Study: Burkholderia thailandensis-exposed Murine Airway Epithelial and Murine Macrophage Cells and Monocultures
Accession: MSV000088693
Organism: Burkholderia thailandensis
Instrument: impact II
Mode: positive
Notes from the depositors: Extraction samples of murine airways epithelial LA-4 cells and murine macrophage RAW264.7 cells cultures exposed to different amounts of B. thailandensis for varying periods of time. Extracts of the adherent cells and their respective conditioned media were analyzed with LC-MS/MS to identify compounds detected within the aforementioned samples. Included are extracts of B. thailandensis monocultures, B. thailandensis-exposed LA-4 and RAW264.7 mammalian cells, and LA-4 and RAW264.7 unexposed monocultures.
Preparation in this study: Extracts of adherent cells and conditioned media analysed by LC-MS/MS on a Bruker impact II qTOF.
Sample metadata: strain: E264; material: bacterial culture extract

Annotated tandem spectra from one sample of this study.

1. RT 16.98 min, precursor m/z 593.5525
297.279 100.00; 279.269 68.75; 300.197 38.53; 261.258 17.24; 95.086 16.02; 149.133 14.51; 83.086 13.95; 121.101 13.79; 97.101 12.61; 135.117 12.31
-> The ion is C38H73O4+. Confidence 0.97.
Annotated peaks: 83.086 C6H11+ | 95.086 C7H11+ | 97.101 C7H13+ | 121.101 C9H13+ | 135.117 C10H15+ | 149.133 C11H17+ | 261.258 C19H33+ | 279.269 C19H35O+ | 297.279 C19H37O2+

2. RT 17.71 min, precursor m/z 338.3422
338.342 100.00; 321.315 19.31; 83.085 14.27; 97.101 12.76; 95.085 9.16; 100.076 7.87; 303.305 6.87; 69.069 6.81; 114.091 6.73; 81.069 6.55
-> Tentative: FA 22:1 amide (C22H43NO, [M+H]+). The chain is known only by its carbons and double bonds. Compound class: fatty acid amide.
Annotated peaks: 69.069 C5H9+ | 81.069 C6H9+ | 83.085 C6H11+ | 95.085 C7H11+ | 97.101 C7H13+ | 100.076 C5H10NO+ | 114.091 C6H12NO+ | 303.305 C22H39+ (loss of H2O + NH3) | 321.315 C22H41O+ (loss of NH3) | 338.342 C22H44NO+ precursor

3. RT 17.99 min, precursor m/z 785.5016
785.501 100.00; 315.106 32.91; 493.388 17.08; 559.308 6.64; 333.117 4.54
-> Ion C40H74NaO13+, likely [M+Na]+ of C40H74O13; structure open. Likely class: Fatty Acyls. Confidence 0.99.
Annotated peaks: 315.106 C12H20NaO8+ | 493.388 C30H53O5+ | 559.308 C26H48NaO11+ | 785.501 C40H74NaO13+ precursor
Structure candidates for C40H74O13 [M+Na]+, most likely first: CCCCCCCCCCCC(CC(=O)O)OC(=O)CC(CCCCCCCCCCC)OC1OC(C)C(O)C(O)C1OC1OC(C)C(O)C(O)C1O 48% | CCCCCCCCCCCCC(CC(=O)O)OC(=O)CC(CCCCCCCCCC)OC1OC(C)C(O)C(O)C1OC1OC(C)C(O)C(O)C1O 6% | CCCCCCCCCCCCC(CC(=O)OC(CCCCCCCCCC)CC(=O)O)OC1OC(C)C(O)C(O)C1OC1OC(C)C(O)C(O)C1O 4% | CCCCCCCCCCCC(O)CC(=O)C(C(=O)OC1OC(C)C(O)C(O)C1OC1OC(C)C(O)C(O)C1O)C(O)CCCCCCCCCCC 3% | none of these 39%

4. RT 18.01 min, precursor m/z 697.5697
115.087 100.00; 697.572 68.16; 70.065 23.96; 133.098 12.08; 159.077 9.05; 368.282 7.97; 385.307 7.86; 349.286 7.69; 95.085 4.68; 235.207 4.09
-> Ion C40H77N2O7+, likely [M+H]+ of C40H76N2O7; structure open. Likely class: Carboxylic acids and derivatives. Confidence 0.95.
Annotated peaks: 70.065 C4H8N+ | 95.085 C7H11+ | 115.087 C5H11N2O+ | 133.098 C5H13N2O2+ | 159.077 C6H11N2O3+ | 697.572 C40H77N2O7+ precursor
